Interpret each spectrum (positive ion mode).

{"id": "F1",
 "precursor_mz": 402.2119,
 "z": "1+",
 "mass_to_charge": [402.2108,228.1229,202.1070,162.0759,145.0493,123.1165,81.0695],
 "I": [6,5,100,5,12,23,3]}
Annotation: Ion C19H32NO8+, likely [M+H]+ of C19H31NO8; structure open. Likely class: Carboxylic acids and derivatives. Estimated probability 0.98. Elutes at 3.4 min.
Structure candidates for C19H31NO8 [M+H]+, most likely first: CC1(C)CC(OC(=O)CCC(=O)O)CC(C)(C)N1CCOC(=O)CCC(=O)O (in silico), p=0.22; something else, p=0.78
Assigned peaks: m/z 123.1165 C9H15+; m/z 145.0493 C6H9O4+; m/z 162.0759 C6H12NO4+; m/z 202.1070 C9H16NO4+; m/z 228.1229 C11H18NO4+; m/z 402.2108 C19H32NO8+ (precursor)

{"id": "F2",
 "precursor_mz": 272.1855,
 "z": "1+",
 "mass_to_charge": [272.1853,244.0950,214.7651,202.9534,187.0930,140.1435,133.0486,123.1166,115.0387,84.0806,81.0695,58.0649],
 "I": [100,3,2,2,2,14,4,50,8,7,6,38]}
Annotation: Ion C14H26NO4+, likely [M+H]+ of C14H25NO4; structure open. Likely class: Fatty Acyls. Estimated probability 0.96. Elutes at 3.5 min.
Structure candidates for C14H25NO4 [M+H]+, most likely first: COC(=O)CCC(=O)OC1CC(C)(C)NC(C)(C)C1, p=0.25; CC1(C)CC(OC(=O)CCCC(=O)O)CC(C)(C)N1, p=0.23; CC(CC(=O)OC1CC(C)(C)NC(C)(C)C1)C(=O)O, p=0.04; something else, p=0.48
Assigned peaks: m/z 58.0649 C3H8N+; m/z 81.0695 C6H9+; m/z 84.0806 C5H10N+; m/z 115.0387 C5H7O3+; m/z 123.1166 C9H15+; m/z 133.0486 C5H9O4+; m/z 140.1435 C9H18N+; m/z 272.1853 C14H26NO4+ (precursor)

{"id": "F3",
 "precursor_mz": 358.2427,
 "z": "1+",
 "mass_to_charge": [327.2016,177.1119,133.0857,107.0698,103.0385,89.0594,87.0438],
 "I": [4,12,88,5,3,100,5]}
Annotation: Ion C15H36NO8+, likely [M+NH4]+ of C15H32O8; structure open. Likely class: Organooxygen compounds. Estimated probability 0.97. Elutes at 4.5 min.
Structure candidates for C15H32O8 [M+NH4]+, most likely first: COCCOCCOCCOCCOCCOCCOCCO, p=0.30; OCCCOCCOCCOCCOCCOCCOCCO, p=0.19; CC(O)COCCOCCOCCOCCOCCOCCO, p=0.17; CC(CO)OCCOCCOCCOCCOCCOCCO (in silico), p=0.03; something else, p=0.31
Assigned peaks: m/z 87.0438 C4H7O2+; m/z 89.0594 C4H9O2+; m/z 107.0698 C4H11O3+; m/z 133.0857 C6H13O3+; m/z 177.1119 C8H17O4+; m/z 327.2016 C14H31O8+

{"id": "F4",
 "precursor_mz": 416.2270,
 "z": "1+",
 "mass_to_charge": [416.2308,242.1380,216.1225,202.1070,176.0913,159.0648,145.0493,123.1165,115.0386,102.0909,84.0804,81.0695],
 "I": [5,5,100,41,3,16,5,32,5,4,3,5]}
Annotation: Composition C20H34NO8+; not identified further. Estimated probability 0.98. Elutes at 4.7 min.
Assigned peaks: m/z 81.0695 C6H9+; m/z 115.0386 C5H7O3+; m/z 123.1165 C9H15+; m/z 145.0493 C6H9O4+; m/z 159.0648 C7H11O4+; m/z 202.1070 C9H16NO4+; m/z 216.1225 C10H18NO4+; m/z 242.1380 C12H20NO4+; m/z 416.2308 C20H34NO8+ (precursor)

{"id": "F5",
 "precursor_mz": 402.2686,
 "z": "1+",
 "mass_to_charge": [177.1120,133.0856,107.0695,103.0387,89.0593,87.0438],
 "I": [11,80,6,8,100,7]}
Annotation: Ion C17H40NO9+, likely [M+NH4]+ of C17H36O9; structure open. Likely class: Organooxygen compounds. Estimated probability 0.99. Elutes at 5.0 min.
Structure candidates for C17H36O9 [M+NH4]+, most likely first: COCCOCCOCCOCCOCCOCCOCCOCCO, p=0.23; OCCOCCOCCOCCCOCCOCCOCCOCCO (in silico), p=0.06; OCCOCCOCCCOCCOCCOCCOCCOCCO (in silico), p=0.03; something else, p=0.68
Assigned peaks: m/z 87.0438 C4H7O2+; m/z 89.0593 C4H9O2+; m/z 103.0387 C4H7O3+; m/z 107.0695 C4H11O3+; m/z 133.0856 C6H13O3+; m/z 177.1120 C8H17O4+

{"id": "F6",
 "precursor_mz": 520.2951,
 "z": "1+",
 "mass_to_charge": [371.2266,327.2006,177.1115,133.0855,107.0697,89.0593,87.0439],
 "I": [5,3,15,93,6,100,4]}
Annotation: Ion C21H46NO13+, likely [M+NH4]+ of C21H42O13; structure open. Estimated probability 0.92. Elutes at 5.3 min.
Structure candidates for C21H42O13 [M+NH4]+, most likely first: OCCOCCOCCOCCOCCOCCOCCOCCOC1OCC(O)C(O)C1O (in silico), p=0.10; OCCOCCOCCOCCOCCOCCOCCOCCOC1OC(CO)C(O)C1O (in silico), p=0.05; something else, p=0.85
Assigned peaks: m/z 87.0439 C4H7O2+; m/z 89.0593 C4H9O2+; m/z 107.0697 C4H11O3+; m/z 133.0855 C6H13O3+; m/z 177.1115 C8H17O4+; m/z 371.2266 C16H35O9+

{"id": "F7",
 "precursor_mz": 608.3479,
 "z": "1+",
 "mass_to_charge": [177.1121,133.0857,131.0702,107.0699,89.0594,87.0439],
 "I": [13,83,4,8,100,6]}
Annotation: Ion C25H54NO15+, likely [M+NH4]+ of C25H50O15; structure open. Likely class: Organooxygen compounds. Estimated probability 0.91. Elutes at 5.9 min.
Structure candidates for C25H50O15 [M+NH4]+, most likely first: OCCOCCOCCOCCOCCOCCOCCOCCOCCOCCOC1OCC(O)C(O)C1O (in silico), p=0.13; OCCOCCOCCOCCOCCOCCOCCOCCOCCOCCOC1OC(CO)C(O)C1O (in silico), p=0.06; O=C(O)OCCOCCOCCOCCOCCOCCOCCOCCOCCOCCOCCOCCO, p=0.04; something else, p=0.77
Assigned peaks: m/z 87.0439 C4H7O2+; m/z 89.0594 C4H9O2+; m/z 107.0699 C4H11O3+; m/z 133.0857 C6H13O3+; m/z 177.1121 C8H17O4+

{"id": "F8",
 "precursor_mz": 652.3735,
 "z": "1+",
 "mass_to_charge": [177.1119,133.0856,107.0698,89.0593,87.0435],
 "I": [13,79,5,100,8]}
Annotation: Ion C27H58NO16+, likely [M+NH4]+ of C27H54O16; structure open. Likely class: Organooxygen compounds. Estimated probability 0.94. Elutes at 6.2 min.
Structure candidates for C27H54O16 [M+NH4]+, most likely first: OCCOCCOCCOCCOCCOCCOCCOCCOCCOCCOCCOC1OCC(O)C(O)C1O (in silico), p=0.13; OCCOCCOCCOCCOCCOCCOCCOCCOCCOCCOCCOC1OC(CO)C(O)C1O (in silico), p=0.03; COC(=O)C(O)C(O)COCCOCCOCCOCCOCCOCCOCCOCCOCCOCCOCCO (in silico), p=0.03; something else, p=0.81
Assigned peaks: m/z 87.0435 C4H7O2+; m/z 89.0593 C4H9O2+; m/z 107.0698 C4H11O3+; m/z 133.0856 C6H13O3+; m/z 177.1119 C8H17O4+

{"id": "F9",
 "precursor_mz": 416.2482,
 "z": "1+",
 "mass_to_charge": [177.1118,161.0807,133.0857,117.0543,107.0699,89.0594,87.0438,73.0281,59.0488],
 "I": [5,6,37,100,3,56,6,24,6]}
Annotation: Ion C17H38NO10+, likely [M+NH4]+ of C17H34O10; structure open. Estimated probability 0.95. Elutes at 6.3 min.
Structure candidates for C17H34O10 [M+NH4]+, most likely first: COC(=O)COCCOCCOCCOCCOCCOCCOCCO, p=0.21; O=COCCOCCOCCOCCOCCOCCOCCOCCO (in silico), p=0.10; O=C(O)CCOCCOCCOCCOCCOCCOCCOCCO, p=0.05; something else, p=0.64
Assigned peaks: m/z 59.0488 C3H7O+; m/z 73.0281 C3H5O2+; m/z 87.0438 C4H7O2+; m/z 89.0594 C4H9O2+; m/z 117.0543 C5H9O3+; m/z 133.0857 C6H13O3+; m/z 161.0807 C7H13O4+; m/z 177.1118 C8H17O4+

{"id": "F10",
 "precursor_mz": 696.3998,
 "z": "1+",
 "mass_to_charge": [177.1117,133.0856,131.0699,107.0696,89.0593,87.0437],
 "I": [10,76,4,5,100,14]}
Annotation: Ion C29H62NO17+, likely [M+NH4]+ of C29H58O17; structure open. Likely class: Organooxygen compounds. Estimated probability 0.96. Elutes at 6.7 min.
Structure candidates for C29H58O17 [M+NH4]+, most likely first: OCCOCCOCCOCCOCCOCCOCCOCCOCCOCCOCCOCCOC1OCC(O)C(O)C1O (in silico), p=0.14; OCCOCCOCCOCCOCCOCCOCCOCCOCCOCCOCCOCCOC1OC(CO)C(O)C1O (in silico), p=0.04; something else, p=0.82
Assigned peaks: m/z 87.0437 C4H7O2+; m/z 89.0593 C4H9O2+; m/z 107.0696 C4H11O3+; m/z 133.0856 C6H13O3+; m/z 177.1117 C8H17O4+

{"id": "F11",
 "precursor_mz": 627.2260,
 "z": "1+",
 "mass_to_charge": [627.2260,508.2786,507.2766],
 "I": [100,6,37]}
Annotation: No confident match or formula. Elutes at 7.0 min.

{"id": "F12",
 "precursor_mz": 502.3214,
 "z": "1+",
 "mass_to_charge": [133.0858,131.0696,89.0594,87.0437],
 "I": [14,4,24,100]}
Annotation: Ion C22H48NO11+, likely [M+NH4]+ of C22H44O11; structure open. Estimated probability 0.98. Elutes at 7.3 min.
Structure candidates, most likely first: CCOCCOCCOCCOCCOCCOCCOCCOCCOCCOC(C)=O as [M+NH4]+, p=0.42; NCCOCCOCCOCCOCCOCCOCCOCCOCCOCCOCCO as [M+H]+, p=0.20; CC(C)(C)OC(=O)COCCOCCOCCOCCOCCOCCOCCOCCO as [M+NH4]+, p=0.04; C=COCCOCCOCCOCCOCCOCCOCCOCCOCCOCCO as [M+NH4]+, p=0.04; something else, p=0.30
Assigned peaks: m/z 87.0437 C4H7O2+; m/z 89.0594 C4H9O2+; m/z 131.0696 C6H11O3+; m/z 133.0858 C6H13O3+

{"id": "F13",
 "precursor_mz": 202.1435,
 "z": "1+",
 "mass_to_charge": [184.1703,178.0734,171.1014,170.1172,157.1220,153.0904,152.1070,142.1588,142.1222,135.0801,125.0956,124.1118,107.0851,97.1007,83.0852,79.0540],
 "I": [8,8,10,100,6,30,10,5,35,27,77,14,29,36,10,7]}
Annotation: Ion C10H20NO3+, likely [M+H]+ of C10H19NO3; structure open. Likely class: Fatty Acyls. Estimated probability 0.99. Elutes at 8.2 min.
Structure candidates for C10H19NO3 [M+H]+, most likely first: methyl 9-amino-9-oxononanoate, COC(=O)CCCCCCCC(N)=O, p=0.42; 10-amino-10-oxodecanoic acid, NC(=O)CCCCCCCCC(=O)O, p=0.03; 8-amino-3,6-dimethyl-8-oxooctanoic acid, CC(CCC(C)CC(=O)O)CC(N)=O, p=0.03; something else, p=0.52
Assigned peaks: m/z 79.0540 C6H7+; m/z 83.0852 C6H11+; m/z 97.1007 C7H13+; m/z 107.0851 C8H11+; m/z 124.1118 C8H14N+; m/z 125.0956 C8H13O+; m/z 135.0801 C9H11O+; m/z 142.1222 C8H16NO+; m/z 152.1070 C9H14NO+; m/z 153.0904 C9H13O2+; m/z 157.1220 C9H17O2+; m/z 170.1172 C9H16NO2+; m/z 171.1014 C9H15O3+

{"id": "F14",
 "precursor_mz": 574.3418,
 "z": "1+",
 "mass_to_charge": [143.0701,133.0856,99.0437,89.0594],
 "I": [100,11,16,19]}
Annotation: Ion C25H52NO13+, likely [M+NH4]+ of C25H48O13; structure open. Estimated probability 0.93. Elutes at 8.2 min.
Structure candidates for C25H48O13 [M+NH4]+, most likely first: C=CC(=O)OCCOCCOCCOCCOCCOCCOCCOCCOCCOCCOCCO, p=0.20; CC(=O)CCC(=O)OCCOCCOCCOCCOCCOCCOCCOCCOCCOCCO (in silico), p=0.13; something else, p=0.67
Assigned peaks: m/z 89.0594 C4H9O2+; m/z 99.0437 C5H7O2+; m/z 133.0856 C6H13O3+; m/z 143.0701 C7H11O3+

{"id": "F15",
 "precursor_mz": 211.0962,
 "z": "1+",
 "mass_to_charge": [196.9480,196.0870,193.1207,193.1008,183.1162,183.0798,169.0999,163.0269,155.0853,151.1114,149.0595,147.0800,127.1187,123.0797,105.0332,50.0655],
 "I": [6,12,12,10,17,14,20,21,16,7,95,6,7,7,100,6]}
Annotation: Ion C11H15O4+, likely [M+H]+ of C11H14O4; structure open. Likely class: Benzene and substituted derivatives. Estimated probability 0.94. Elutes at 8.3 min.
Structure candidates for C11H14O4 [M+H]+, most likely first: 2-(2-Hydroxyethoxy)ethyl benzoate, O=C(OCCOCCO)c1ccccc1, p=0.44; 2-(methoxymethoxy)ethyl benzoate, COCOCCOC(=O)c1ccccc1, p=0.07; something else, p=0.49
Assigned peaks: m/z 105.0332 C7H5O+; m/z 123.0797 C8H11O+; m/z 147.0800 C10H11O+; m/z 149.0595 C9H9O2+

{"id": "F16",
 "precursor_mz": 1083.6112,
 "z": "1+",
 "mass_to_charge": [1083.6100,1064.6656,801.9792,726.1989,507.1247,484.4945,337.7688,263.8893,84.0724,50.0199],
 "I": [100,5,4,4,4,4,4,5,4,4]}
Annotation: No confident match or formula. Elutes at 9.0 min.

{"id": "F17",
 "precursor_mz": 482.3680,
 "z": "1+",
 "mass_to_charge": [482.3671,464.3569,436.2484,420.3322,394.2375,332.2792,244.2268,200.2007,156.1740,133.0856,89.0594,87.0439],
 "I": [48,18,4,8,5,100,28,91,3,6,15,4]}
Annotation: Tentative composition C24H52NO8+. Estimated probability 0.89. Elutes at 9.1 min.
Assigned peaks: m/z 87.0439 C4H7O2+; m/z 89.0594 C4H9O2+; m/z 133.0856 C6H13O3+; m/z 200.2007 C12H26NO+; m/z 244.2268 C14H30NO2+; m/z 332.2792 C18H38NO4+; m/z 420.3322 C22H46NO6+; m/z 464.3569 C24H50NO7+; m/z 482.3671 C24H52NO8+ (precursor)

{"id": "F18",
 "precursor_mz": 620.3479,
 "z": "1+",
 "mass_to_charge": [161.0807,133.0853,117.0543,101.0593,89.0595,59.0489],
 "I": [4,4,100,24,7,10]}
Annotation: Ion C26H54NO15+, likely [M+NH4]+ of C26H50O15; structure open. Likely class: Carboxylic acids and derivatives. Estimated probability 0.96. Elutes at 9.4 min.
Structure candidates for C26H50O15 [M+NH4]+, most likely first: COC(=O)COCCOCCOCCOCCOCCOCCOCCOCCOCCOCCOCC(=O)OC, p=0.45; O=C(O)CCOCCOCCOCCOCCOCCOCCOCCOCCOCCOCCOCCC(=O)O, p=0.24; something else, p=0.31
Assigned peaks: m/z 59.0489 C3H7O+; m/z 89.0595 C4H9O2+; m/z 101.0593 C5H9O2+; m/z 117.0543 C5H9O3+; m/z 133.0853 C6H13O3+

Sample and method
Source given for the study: environmental samples
Mass spectrometer: Q Exactive
Preparation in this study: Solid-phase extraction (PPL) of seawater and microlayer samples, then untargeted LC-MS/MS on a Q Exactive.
Material: sea surface microlayer
Extract: solid-phase extraction (PPL)
Setting: seaspray mesocosm
Data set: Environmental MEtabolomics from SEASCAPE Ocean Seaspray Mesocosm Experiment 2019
